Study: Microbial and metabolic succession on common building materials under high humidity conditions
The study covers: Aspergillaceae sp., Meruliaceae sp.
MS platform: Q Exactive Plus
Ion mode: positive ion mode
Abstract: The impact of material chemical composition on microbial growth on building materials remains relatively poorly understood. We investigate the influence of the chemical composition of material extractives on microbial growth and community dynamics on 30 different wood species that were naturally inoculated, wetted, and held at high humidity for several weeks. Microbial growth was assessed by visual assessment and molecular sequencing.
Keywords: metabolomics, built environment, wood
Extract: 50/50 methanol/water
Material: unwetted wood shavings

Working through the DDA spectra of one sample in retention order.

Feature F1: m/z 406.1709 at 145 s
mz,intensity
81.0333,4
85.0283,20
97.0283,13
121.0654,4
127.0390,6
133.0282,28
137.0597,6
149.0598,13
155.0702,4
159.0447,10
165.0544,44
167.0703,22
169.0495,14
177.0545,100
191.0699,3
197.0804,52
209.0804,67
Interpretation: Ion C17H28NO10+, likely [M+NH4]+ of C17H24O10; structure open.
Assigned peaks: 85.0283 C4H5O2+; 97.0283 C5H5O2+; 127.0390 C6H7O3+; 133.0282 C8H5O2+; 137.0597 C8H9O2+; 149.0598 C9H9O2+; 155.0702 C8H11O3+; 159.0447 C10H7O2+; 165.0544 C9H9O3+; 167.0703 C9H11O3+; 169.0495 C8H9O4+; 177.0545 C10H9O3+; 197.0804 C10H13O4+; 209.0804 C11H13O4+
Chance of each structure for C17H24O10 [M+NH4]+: 0.07 COc1cc(C2OC3C(OC2CO)OC(CO)C(O)C3O)cc(OC)c1O; 0.06 COc1ccc(C2OC3C(OC2CO)OC(CO)C(O)C3O)c(OC)c1O; 0.87 none of these

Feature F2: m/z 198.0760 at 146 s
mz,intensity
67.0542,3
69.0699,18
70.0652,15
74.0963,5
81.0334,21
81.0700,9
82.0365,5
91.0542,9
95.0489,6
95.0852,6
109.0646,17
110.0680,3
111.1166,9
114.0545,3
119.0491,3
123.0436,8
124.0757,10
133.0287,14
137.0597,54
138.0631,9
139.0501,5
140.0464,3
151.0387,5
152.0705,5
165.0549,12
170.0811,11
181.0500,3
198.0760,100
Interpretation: Ion formula C9H12NO4+; adduct and structure open.
Assigned peaks: 67.0542 C5H7+; 69.0699 C5H9+; 70.0652 C4H8N+; 81.0334 C5H5O+; 81.0700 C6H9+; 91.0542 C7H7+; 95.0489 C6H7O+; 95.0852 C7H11+; 109.0646 C7H9O+ (loss of C2H3NO3); 114.0545 C5H8NO2+ (loss of C4H4O2); 119.0491 C8H7O+ (loss of CH5NO3); 123.0436 C7H7O2+ (loss of C2H5NO2); 124.0757 C7H10NO+ (loss of C2H2O3); 133.0287 C8H5O2+ (loss of CH7NO2); 137.0597 C8H9O2+ (loss of CH3NO2); 151.0387 C8H7O3+ (loss of CH5NO); 152.0705 C8H10NO2+ (loss of CH2O2); 170.0811 C8H12NO3+ (loss of CO); 181.0500 C9H9O4+ (loss of NH3); 198.0760 C9H12NO4+ precursor

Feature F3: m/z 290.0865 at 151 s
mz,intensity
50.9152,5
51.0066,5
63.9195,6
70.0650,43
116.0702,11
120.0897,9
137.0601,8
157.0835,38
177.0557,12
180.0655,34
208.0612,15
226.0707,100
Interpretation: Ion C11H16NO8+, likely [M+H]+ of C11H15NO8; structure open. Class: Carboxylic acids and derivatives.
Assigned peaks: 51.0066 H3O3+; 70.0650 C4H8N+; 116.0702 C5H10NO2+; 137.0601 C8H9O2+; 180.0655 C9H10NO3+; 226.0707 C10H12NO5+ (loss of CH2O2 + H2O)
Chance of each structure for C11H15NO8 [M+H]+: 0.13 O=C(O)CC(O)(CC(=O)N1CCCC1C(=O)O)C(=O)O (in silico); 0.08 O=C(O)CC(O)(CC(=O)O)C(=O)N1CCCC1C(=O)O (in silico); 0.05 O=C(O)CC(CC(=O)O)(OC(=O)C1CCCN1)C(=O)O; 0.03 O=C1OC(C(O)(CO)N2CCCC2C(=O)O)C(O)=C1O; 0.71 none of these
